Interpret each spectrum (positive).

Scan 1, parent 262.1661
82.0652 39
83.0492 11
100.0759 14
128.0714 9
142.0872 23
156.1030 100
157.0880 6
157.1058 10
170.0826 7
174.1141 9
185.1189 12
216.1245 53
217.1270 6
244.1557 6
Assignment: Ion C12H24NO5+, likely [M+H]+ of C12H23NO5; structure open. Likely class: Carboxylic acids and derivatives. Confidence 1.00. RT 2.8 min.
Fragment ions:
m/z 244.1557 C12H22NO4+ loss of H2O
m/z 216.1245 C10H18NO4+ loss of C2H6O
m/z 185.1189 C10H17O3+ loss of C2H7NO2
m/z 174.1141 C8H16NO3+ loss of C4H8O2
m/z 156.1030 C8H14NO2+
m/z 142.0872 C7H12NO2+
m/z 128.0714 C6H10NO2+
m/z 100.0759 C5H10NO+
m/z 83.0492 C5H7O+
m/z 82.0652 C5H8N+

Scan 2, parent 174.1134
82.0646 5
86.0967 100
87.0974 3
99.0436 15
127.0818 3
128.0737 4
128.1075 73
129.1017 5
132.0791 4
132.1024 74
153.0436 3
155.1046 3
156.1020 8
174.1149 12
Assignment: The ion is C8H16NO3+. Likely class: Carboxylic acids and derivatives. Confidence 1.00. RT 2.8 min.
Fragment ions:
m/z 174.1149 C8H16NO3+ precursor
m/z 156.1020 C8H14NO2+ loss of H2O
m/z 132.1024 C6H14NO2+ loss of C2H2O
m/z 128.1075 C7H14NO+ loss of CH2O2
m/z 99.0436 C5H7O2+ loss of C3H9NO
m/z 86.0967 C5H12N+ loss of C3H4O3
m/z 82.0646 C5H8N+ loss of C3H8O3

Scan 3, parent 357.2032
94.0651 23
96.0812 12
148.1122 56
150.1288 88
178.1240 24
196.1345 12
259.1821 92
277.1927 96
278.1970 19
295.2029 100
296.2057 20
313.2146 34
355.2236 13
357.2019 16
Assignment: Tentative composition C17H29N2O6+. Confidence 0.59. RT 2.9 min.
Fragment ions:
m/z 357.2019 C17H29N2O6+ precursor
m/z 313.2146 C16H29N2O4+ loss of CO2
m/z 295.2029 C16H27N2O3+ loss of CH2O3
m/z 277.1927 C16H25N2O2+ loss of CH4O4
m/z 259.1821 C16H23N2O+ loss of CH6O5
m/z 196.1345 C11H18NO2+
m/z 178.1240 C11H16NO+
m/z 150.1288 C10H16N+
m/z 148.1122 C10H14N+
m/z 96.0812 C6H10N+
m/z 94.0651 C6H8N+

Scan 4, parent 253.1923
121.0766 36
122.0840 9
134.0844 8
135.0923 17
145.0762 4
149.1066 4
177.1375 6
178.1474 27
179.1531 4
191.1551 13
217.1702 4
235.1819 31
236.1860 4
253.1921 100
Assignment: Tentative composition C14H25N2O2+. Confidence 0.51. RT 2.9 min.
Fragment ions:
m/z 253.1921 C14H25N2O2+ precursor
m/z 235.1819 C14H23N2O+ loss of H2O
m/z 217.1702 C14H21N2+ loss of 2 H2O
m/z 191.1551 C12H19N2+ loss of C2H6O2
m/z 178.1474 C11H18N2+•
m/z 135.0923 C8H11N2+
m/z 134.0844 C8H10N2+•
m/z 122.0840 C7H10N2+•
m/z 121.0766 C7H9N2+

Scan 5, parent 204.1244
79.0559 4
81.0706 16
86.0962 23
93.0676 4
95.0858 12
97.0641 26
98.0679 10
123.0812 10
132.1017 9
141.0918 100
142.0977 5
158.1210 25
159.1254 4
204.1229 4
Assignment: The ion is C9H18NO4+. Confidence 1.00. RT 2.9 min.
Fragment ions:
m/z 204.1229 C9H18NO4+ precursor
m/z 141.0918 C8H13O2+ loss of CH5NO2
m/z 123.0812 C8H11O+ loss of CH7NO3
m/z 97.0641 C6H9O+
m/z 95.0858 C7H11+
m/z 81.0706 C6H9+

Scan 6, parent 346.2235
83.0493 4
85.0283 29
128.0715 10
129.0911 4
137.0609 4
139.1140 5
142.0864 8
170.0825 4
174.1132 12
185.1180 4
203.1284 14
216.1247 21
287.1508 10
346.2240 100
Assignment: [M+H]+ of CAR 10:1;O2, C17H31NO6 (rule-based lipid annotation). RT 2.9 min.
Fragment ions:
m/z 346.2240 C17H32NO6+ precursor
m/z 287.1508 C14H23O6+ loss of C3H9N
m/z 216.1247 C10H18NO4+
m/z 203.1284 C10H19O4+
m/z 185.1180 C10H17O3+
m/z 174.1132 C8H16NO3+
m/z 170.0825 C8H12NO3+
m/z 142.0864 C7H12NO2+
m/z 137.0609 C8H9O2+
m/z 129.0911 C7H13O2+
m/z 128.0715 C6H10NO2+
m/z 85.0283 C4H5O2+
m/z 83.0493 C5H7O+

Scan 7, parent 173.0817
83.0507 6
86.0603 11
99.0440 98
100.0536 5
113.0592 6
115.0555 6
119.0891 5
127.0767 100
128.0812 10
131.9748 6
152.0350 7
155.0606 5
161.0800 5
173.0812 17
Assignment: Ion C8H13O4+, likely [M+H]+ of C8H12O4; structure open. Confidence 0.90. RT 2.9 min.
Chance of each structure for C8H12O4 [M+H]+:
0.18 Ethyl 2,4-dioxohexanoate, CCOC(=O)C(=O)CC(=O)CC
0.05 ethyl 1-hydroxy-2-oxocyclopentane-1-carboxylate, CCOC(=O)C1(O)CCCC1=O
0.05 methyl 3,5-dimethyl-2-oxooxolane-3-carboxylate, COC(=O)C1(C)CC(C)OC1=O
0.72 something else
Fragment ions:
m/z 173.0812 C8H13O4+ precursor
m/z 127.0767 C7H11O2+ loss of CH2O2
m/z 113.0592 C6H9O2+ loss of C2H4O2
m/z 99.0440 C5H7O2+ loss of C3H6O2

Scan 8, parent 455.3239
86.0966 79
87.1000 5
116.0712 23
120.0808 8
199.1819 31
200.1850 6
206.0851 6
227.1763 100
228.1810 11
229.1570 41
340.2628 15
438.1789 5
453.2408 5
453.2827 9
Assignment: Ion C23H43N4O5+, likely [M+H]+ of C23H42N4O5; structure open. Confidence 0.95. RT 2.9 min.
Fragment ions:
m/z 229.1570 C14H19N3+•
m/z 227.1763 C12H23N2O2+
m/z 199.1819 C11H23N2O+
m/z 120.0808 C8H10N+
m/z 116.0712 C5H10NO2+
m/z 86.0966 C5H12N+

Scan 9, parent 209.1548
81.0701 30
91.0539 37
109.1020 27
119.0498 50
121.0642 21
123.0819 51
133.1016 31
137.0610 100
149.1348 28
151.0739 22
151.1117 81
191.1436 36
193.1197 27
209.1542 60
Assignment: The ion is C13H21O2+. Confidence 0.99. RT 3.0 min.
Chance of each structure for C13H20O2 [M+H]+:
0.33 CC(=O)C=CC12OC1(C)CCCC2(C)C
0.08 hydroxy-beta-ionone, CC(=O)C=CC1=C(C)CC(O)CC1(C)C
0.04 2,4,4-trimethyl-6-[(E)-3-oxobut-1-enyl]cyclohexan-1-one, CC(=O)C=CC1CC(C)(C)CC(C)C1=O
0.55 something else
Fragment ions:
m/z 209.1542 C13H21O2+ precursor
m/z 191.1436 C13H19O+ loss of H2O
m/z 151.1117 C10H15O+ loss of C3H6O
m/z 137.0610 C8H9O2+ loss of C5H12
m/z 133.1016 C10H13+ loss of C3H8O2
m/z 109.1020 C8H13+
m/z 91.0539 C7H7+
m/z 81.0701 C6H9+

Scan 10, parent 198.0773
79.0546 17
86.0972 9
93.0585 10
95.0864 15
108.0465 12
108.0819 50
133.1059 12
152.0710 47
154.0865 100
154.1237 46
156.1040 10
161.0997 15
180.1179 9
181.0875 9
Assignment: The ion is C9H12NO4+. Confidence 0.99. RT 3.0 min.
Fragment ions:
m/z 154.0865 C8H12NO2+ loss of CO2
m/z 152.0710 C8H10NO2+ loss of CH2O2
m/z 108.0819 C7H10N+ loss of C2H2O4
m/z 95.0864 C7H11+
m/z 79.0546 C6H7+

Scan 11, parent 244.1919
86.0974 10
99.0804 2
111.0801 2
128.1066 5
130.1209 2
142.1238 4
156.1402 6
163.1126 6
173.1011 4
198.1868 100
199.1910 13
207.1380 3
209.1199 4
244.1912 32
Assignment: Ion C13H26NO3+, likely [M+H]+ of C13H25NO3; structure open. Likely class: Carboxylic acids and derivatives. Confidence 0.94. RT 3.0 min.
Fragment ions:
m/z 244.1912 C13H26NO3+ precursor
m/z 198.1868 C12H24NO+ loss of CH2O2
m/z 163.1126 C11H15O+ loss of C2H11NO2
m/z 128.1066 C7H14NO+
m/z 86.0974 C5H12N+

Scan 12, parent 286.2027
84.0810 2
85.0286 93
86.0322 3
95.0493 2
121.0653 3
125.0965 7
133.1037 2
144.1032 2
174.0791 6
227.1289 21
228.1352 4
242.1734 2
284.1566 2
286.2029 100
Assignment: acylcarnitine; CAR 8:1; C15H27NO4; [M+H]+. RT 3.0 min.
Fragment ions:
m/z 286.2029 C15H28NO4+ precursor
m/z 227.1289 C12H19O4+ loss of C3H9N
m/z 125.0965 C8H13O+
m/z 85.0286 C4H5O2+

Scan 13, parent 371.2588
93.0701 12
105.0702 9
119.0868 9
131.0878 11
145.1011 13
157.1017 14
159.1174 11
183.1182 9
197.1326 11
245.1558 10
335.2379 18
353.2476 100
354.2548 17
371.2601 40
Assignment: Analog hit: Cygnocholic acid | CC(CCC(=O)O)C1CC(O)C2C3C(O)CC4CC(O)CCC4(C)C3CCC12C | [M+H-2H2O]+ | delta -2.0157 | -H2. Ion formula C24H35O3+. The link is tentative. RT 3.2 min.
Fragment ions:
m/z 371.2601 C24H35O3+ precursor
m/z 354.2548 C24H34O2+•
m/z 353.2476 C24H33O2+ loss of H2O
m/z 335.2379 C24H31O+ loss of 2 H2O
m/z 245.1558 C16H21O2+
m/z 197.1326 C15H17+
m/z 183.1182 C14H15+
m/z 159.1174 C12H15+
m/z 157.1017 C12H13+
m/z 145.1011 C11H13+
m/z 119.0868 C9H11+
m/z 105.0702 C8H9+
m/z 93.0701 C7H9+

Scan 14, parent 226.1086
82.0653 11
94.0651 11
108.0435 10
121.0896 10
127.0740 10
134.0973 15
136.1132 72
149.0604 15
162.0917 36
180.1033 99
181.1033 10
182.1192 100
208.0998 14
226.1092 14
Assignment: Ion C11H16NO4+, likely [M+H]+ of C11H15NO4; structure open. Confidence 0.99. RT 3.3 min.
Fragment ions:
m/z 226.1092 C11H16NO4+ precursor
m/z 182.1192 C10H16NO2+ loss of CO2
m/z 180.1033 C10H14NO2+ loss of CH2O2
m/z 162.0917 C10H12NO+ loss of CH2O2 + H2O
m/z 149.0604 C9H9O2+ loss of C2H7NO2
m/z 136.1132 C9H14N+ loss of C2H2O4
m/z 134.0973 C9H12N+ loss of C2H4O4
m/z 121.0896 C8H11N+•
m/z 94.0651 C6H8N+
m/z 82.0653 C5H8N+

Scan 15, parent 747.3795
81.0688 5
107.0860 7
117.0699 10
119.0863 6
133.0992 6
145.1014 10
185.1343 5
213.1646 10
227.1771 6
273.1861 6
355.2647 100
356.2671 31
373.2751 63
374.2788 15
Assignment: The ion is C36H59O16+. Likely class: Steroids and steroid derivatives. Confidence 0.97. RT 3.3 min.
Fragment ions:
m/z 373.2751 C24H37O3+
m/z 355.2647 C24H35O2+
m/z 273.1861 C18H25O2+
m/z 213.1646 C16H21+
m/z 185.1343 C14H17+
m/z 145.1014 C11H13+
m/z 119.0863 C9H11+
m/z 117.0699 C9H9+
m/z 107.0860 C8H11+

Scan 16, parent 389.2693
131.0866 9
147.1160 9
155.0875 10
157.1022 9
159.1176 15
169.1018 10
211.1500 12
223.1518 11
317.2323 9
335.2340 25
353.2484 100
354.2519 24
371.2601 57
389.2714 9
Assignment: The ion is C24H37O4+. Likely class: Steroids and steroid derivatives. Confidence 0.99. RT 3.4 min.
Fragment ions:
m/z 389.2714 C24H37O4+ precursor
m/z 371.2601 C24H35O3+ loss of H2O
m/z 353.2484 C24H33O2+ loss of 2 H2O
m/z 211.1500 C16H19+
m/z 169.1018 C13H13+
m/z 159.1176 C12H15+
m/z 157.1022 C12H13+
m/z 131.0866 C10H11+

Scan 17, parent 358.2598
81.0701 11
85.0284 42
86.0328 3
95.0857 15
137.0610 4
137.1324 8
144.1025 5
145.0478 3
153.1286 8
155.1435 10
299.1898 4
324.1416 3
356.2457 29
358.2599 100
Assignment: Fragments are those of a acylcarnitine. Mass fits CAR 12:1;O, C19H35NO5, as [M+H]+. The places of the oxygens and of any double bond are not determined. RT 3.4 min.
Fragment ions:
m/z 358.2599 C19H36NO5+ precursor
m/z 155.1435 C10H19O+
m/z 153.1286 C10H17O+
m/z 144.1025 C7H14NO2+
m/z 137.1324 C10H17+
m/z 137.0610 C8H9O2+
m/z 95.0857 C7H11+
m/z 85.0284 C4H5O2+
m/z 81.0701 C6H9+

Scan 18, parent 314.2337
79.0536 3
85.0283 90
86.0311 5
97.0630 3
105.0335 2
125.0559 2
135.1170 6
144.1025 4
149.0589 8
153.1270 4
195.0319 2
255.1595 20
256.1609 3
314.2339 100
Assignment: Level 3: CAR 10:1 | C17H31NO4 | [M+H]+. The chain is known only by its carbons and double bonds. RT 3.4 min.
Fragment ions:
m/z 314.2339 C17H32NO4+ precursor
m/z 255.1595 C14H23O4+ loss of C3H9N
m/z 153.1270 C10H17O+
m/z 144.1025 C7H14NO2+
m/z 135.1170 C10H15+
m/z 85.0283 C4H5O2+

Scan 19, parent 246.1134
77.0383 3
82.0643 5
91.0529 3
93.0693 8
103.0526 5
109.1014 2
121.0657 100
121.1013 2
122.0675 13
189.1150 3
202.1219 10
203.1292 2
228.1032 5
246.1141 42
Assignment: The ion is C14H16NO3+. Confidence 1.00. RT 3.5 min.
Fragment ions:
m/z 246.1141 C14H16NO3+ precursor
m/z 228.1032 C14H14NO2+ loss of H2O
m/z 121.0657 C8H9O+
m/z 93.0693 C7H9+

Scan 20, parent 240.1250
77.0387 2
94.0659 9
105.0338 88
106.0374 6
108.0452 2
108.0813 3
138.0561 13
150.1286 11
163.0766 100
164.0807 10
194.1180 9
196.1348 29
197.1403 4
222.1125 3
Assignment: Ion C12H18NO4+, likely [M+H]+ of C12H17NO4; structure open. Confidence 0.90. RT 3.5 min.
Fragment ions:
m/z 196.1348 C11H18NO2+ loss of CO2
m/z 194.1180 C11H16NO2+ loss of CH2O2
m/z 163.0766 C10H11O2+ loss of C2H7NO2
m/z 150.1286 C10H16N+ loss of C2H2O4
m/z 138.0561 C7H8NO2+
m/z 105.0338 C7H5O+
m/z 94.0659 C6H8N+

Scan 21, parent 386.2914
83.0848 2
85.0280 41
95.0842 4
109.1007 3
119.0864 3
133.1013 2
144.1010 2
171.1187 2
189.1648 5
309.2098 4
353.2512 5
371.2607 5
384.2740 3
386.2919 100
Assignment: Lipid: CAR 14:1;O (C21H39NO5, [M+H]+). RT 3.5 min.
Fragment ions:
m/z 386.2919 C21H40NO5+ precursor
m/z 189.1648 C14H21+
m/z 133.1013 C10H13+
m/z 119.0864 C9H11+
m/z 109.1007 C8H13+
m/z 85.0280 C4H5O2+
m/z 83.0848 C6H11+

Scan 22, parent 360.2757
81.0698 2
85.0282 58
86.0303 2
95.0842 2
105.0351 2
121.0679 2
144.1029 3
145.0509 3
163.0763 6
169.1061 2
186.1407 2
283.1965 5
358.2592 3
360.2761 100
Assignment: Lipid: CAR 12:0;O (C19H37NO5, [M+H]+). RT 3.7 min.
Fragment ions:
m/z 360.2761 C19H38NO5+ precursor
m/z 163.0763 C10H11O2+
m/z 145.0509 C6H9O4+
m/z 144.1029 C7H14NO2+
m/z 85.0282 C4H5O2+
m/z 81.0698 C6H9+

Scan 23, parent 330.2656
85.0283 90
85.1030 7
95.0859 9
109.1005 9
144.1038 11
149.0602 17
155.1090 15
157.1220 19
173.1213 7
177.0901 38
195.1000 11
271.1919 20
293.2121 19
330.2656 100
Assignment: Level 3: CAR 11:0 | C18H35NO4 | [M+H]+. The spectrum gives chain length, not branching or attachment site. RT 3.8 min.
Fragment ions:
m/z 330.2656 C18H36NO4+ precursor
m/z 271.1919 C15H27O4+ loss of C3H9N
m/z 157.1220 C9H17O2+
m/z 149.0602 C9H9O2+
m/z 95.0859 C7H11+
m/z 85.0283 C4H5O2+

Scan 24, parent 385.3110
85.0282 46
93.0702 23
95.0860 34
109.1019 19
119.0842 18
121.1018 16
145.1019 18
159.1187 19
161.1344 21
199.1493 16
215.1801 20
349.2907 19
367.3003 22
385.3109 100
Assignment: The ion is C26H41O2+. Confidence 1.00. RT 3.9 min.
Fragment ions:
m/z 385.3109 C26H41O2+ precursor
m/z 367.3003 C26H39O+ loss of H2O
m/z 349.2907 C26H37+ loss of 2 H2O
m/z 215.1801 C16H23+
m/z 199.1493 C15H19+
m/z 145.1019 C11H13+
m/z 121.1018 C9H13+
m/z 109.1019 C8H13+
m/z 95.0860 C7H11+
m/z 93.0702 C7H9+
m/z 85.0282 C4H5O2+

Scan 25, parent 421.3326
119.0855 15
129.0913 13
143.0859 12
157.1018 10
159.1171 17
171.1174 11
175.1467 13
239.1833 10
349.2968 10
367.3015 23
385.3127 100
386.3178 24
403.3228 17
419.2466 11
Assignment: The ion is C26H45O4+. Likely class: Steroids and steroid derivatives. Confidence 1.00. RT 3.9 min.
Fragment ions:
m/z 403.3228 C26H43O3+ loss of H2O
m/z 385.3127 C26H41O2+ loss of 2 H2O
m/z 367.3015 C26H39O+ loss of 3 H2O
m/z 171.1174 C13H15+
m/z 159.1171 C12H15+
m/z 157.1018 C12H13+
m/z 143.0859 C11H11+
m/z 129.0913 C7H13O2+
m/z 119.0855 C9H11+

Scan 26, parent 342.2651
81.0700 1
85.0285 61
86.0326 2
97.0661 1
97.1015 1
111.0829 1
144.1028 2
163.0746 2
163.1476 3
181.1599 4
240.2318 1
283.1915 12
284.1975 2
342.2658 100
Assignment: Lipid: CAR 12:1 (C19H35NO4, [M+H]+). Double-bond position and branching are not determined. RT 3.9 min.
Fragment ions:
m/z 342.2658 C19H36NO4+ precursor
m/z 283.1915 C16H27O4+ loss of C3H9N
m/z 181.1599 C12H21O+
m/z 85.0285 C4H5O2+

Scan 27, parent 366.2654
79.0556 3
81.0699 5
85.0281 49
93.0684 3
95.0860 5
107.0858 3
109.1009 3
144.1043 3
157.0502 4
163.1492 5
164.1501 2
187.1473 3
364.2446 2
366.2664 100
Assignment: The ion is C21H36NO4+. Likely class: Fatty Acyls. Confidence 1.00. RT 3.9 min.
Fragment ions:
m/z 366.2664 C21H36NO4+ precursor
m/z 163.1492 C12H19+
m/z 157.0502 C7H9O4+
m/z 109.1009 C8H13+
m/z 107.0858 C8H11+
m/z 95.0860 C7H11+
m/z 85.0281 C4H5O2+
m/z 81.0699 C6H9+

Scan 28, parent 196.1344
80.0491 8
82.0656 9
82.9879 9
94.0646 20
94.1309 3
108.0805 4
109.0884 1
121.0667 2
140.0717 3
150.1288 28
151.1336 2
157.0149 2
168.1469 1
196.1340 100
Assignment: The ion is C11H18NO2+. Confidence 0.99. RT 4.0 min.
Fragment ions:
m/z 196.1340 C11H18NO2+ precursor
m/z 150.1288 C10H16N+ loss of CH2O2
m/z 140.0717 C7H10NO2+ loss of C4H8
m/z 108.0805 C7H10N+ loss of C4H8O2
m/z 94.0646 C6H8N+
m/z 82.0656 C5H8N+
m/z 80.0491 C5H6N+

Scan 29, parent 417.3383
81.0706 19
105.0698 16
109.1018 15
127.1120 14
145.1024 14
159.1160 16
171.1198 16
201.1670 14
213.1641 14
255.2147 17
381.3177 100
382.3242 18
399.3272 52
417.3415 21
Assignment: The ion is C27H45O3+. Likely class: Steroids and steroid derivatives. Confidence 1.00. RT 4.1 min.
Fragment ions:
m/z 417.3415 C27H45O3+ precursor
m/z 399.3272 C27H43O2+ loss of H2O
m/z 382.3242 C27H42O+•
m/z 381.3177 C27H41O+ loss of 2 H2O
m/z 213.1641 C16H21+
m/z 145.1024 C11H13+
m/z 127.1120 C8H15O+
m/z 109.1018 C8H13+
m/z 105.0698 C8H9+
m/z 81.0706 C6H9+

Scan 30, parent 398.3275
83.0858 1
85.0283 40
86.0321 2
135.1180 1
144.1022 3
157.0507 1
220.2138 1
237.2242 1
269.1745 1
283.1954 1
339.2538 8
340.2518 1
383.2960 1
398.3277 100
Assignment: Ion C23H44NO4+, likely [M]+ of C23H44NO4; structure open. Likely class: Fatty Acyls. Confidence 0.98. RT 5.0 min.
Fragment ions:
m/z 398.3277 C23H44NO4+ precursor
m/z 339.2538 C20H35O4+ loss of C3H9N
m/z 144.1022 C7H14NO2+
m/z 85.0283 C4H5O2+

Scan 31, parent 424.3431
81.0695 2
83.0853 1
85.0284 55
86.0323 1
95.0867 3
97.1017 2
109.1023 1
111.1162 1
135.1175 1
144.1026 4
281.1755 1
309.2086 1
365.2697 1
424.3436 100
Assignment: The ion is C25H46NO4+. Likely class: Fatty Acyls. Confidence 1.00. RT 5.2 min.
Fragment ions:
m/z 424.3436 C25H46NO4+ precursor
m/z 144.1026 C7H14NO2+
m/z 95.0867 C7H11+
m/z 85.0284 C4H5O2+

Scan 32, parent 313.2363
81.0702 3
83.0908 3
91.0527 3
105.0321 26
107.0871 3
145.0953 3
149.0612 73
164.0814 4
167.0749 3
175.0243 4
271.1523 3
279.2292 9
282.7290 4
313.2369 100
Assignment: No annotation. RT 5.3 min.

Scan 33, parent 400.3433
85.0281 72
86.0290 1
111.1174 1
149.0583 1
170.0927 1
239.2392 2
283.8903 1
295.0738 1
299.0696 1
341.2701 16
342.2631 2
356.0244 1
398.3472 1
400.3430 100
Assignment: The ion is C23H46NO4+. Likely class: Fatty Acyls. Confidence 1.00. RT 5.4 min.
Fragment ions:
m/z 400.3430 C23H46NO4+ precursor
m/z 341.2701 C20H37O4+ loss of C3H9N
m/z 85.0281 C4H5O2+

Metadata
Organism: Homo sapiens
MS platform: maXis
Material: stool
Clinical group: rotavirus vaccine non-responder
Extract: ethanol extraction
Recent antibiotic use: <6 months
Title: CMI - UVA Fecal Metabolomics 10.11.2018
